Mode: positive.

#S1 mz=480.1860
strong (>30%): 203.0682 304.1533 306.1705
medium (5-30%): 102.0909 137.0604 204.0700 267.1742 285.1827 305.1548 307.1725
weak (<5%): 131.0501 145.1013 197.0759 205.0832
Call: Not annotated. Retention time: 193 s.

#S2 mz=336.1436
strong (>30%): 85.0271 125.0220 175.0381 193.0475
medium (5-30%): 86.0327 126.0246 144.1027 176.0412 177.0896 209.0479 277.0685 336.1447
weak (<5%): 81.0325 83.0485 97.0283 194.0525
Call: The ion is C17H22NO6+. Confidence 0.94. Retention time: 197 s.
Peak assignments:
- 81.0325 C5H5O+
- 83.0485 C5H7O+
- 85.0271 C4H5O2+
- 97.0283 C5H5O2+
- 125.0220 C6H5O3+
- 175.0381 C10H7O3+
- 177.0896 C11H13O2+
- 193.0475 C10H9O4+
- 277.0685 C14H13O6+ (C3H9N lost)
- 336.1447 precursor

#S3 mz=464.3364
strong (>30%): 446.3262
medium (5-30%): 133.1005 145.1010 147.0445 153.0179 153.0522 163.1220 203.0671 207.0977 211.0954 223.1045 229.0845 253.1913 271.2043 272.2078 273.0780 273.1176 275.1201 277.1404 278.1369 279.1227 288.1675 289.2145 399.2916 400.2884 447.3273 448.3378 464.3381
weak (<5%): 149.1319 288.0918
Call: Best ion formula, uncertain: C27H46NO5+. Class: Steroids and steroid derivatives. Confidence 0.80. Retention time: 208 s.
Chance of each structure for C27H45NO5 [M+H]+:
- CC1CCC2N(C1)CC1C(C(O)CC3(O)C1CC1C3CC(O)C3CC(O)CCC31C)C2(C)O: 0.21
- not listed: 0.79
Peak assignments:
- 133.1005 C10H13+
- 145.1010 C11H13+
- 147.0445 C9H7O2+
- 149.1319 C11H17+
- 153.0179 C7H5O4+
- 153.0522 C8H9O3+
- 203.0671 C12H11O3+
- 207.0977 C12H15O3+
- 211.0954 C11H15O4+
- 229.0845 C14H13O3+
- 253.1913 C19H25+
- 271.2043 C19H27O+
- 277.1404 C16H21O4+
- 278.1369 C15H20NO4+
- 279.1227 C15H19O5+
- 289.2145 C19H29O2+
- 446.3262 C27H44NO4+ (H2O lost)
- 464.3381 precursor

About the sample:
Sample origin: Homo sapiens
MS platform: maXis
This injection: material: urine; treatment: shipping simulation
Title: Urine Storage Study 5.16.22
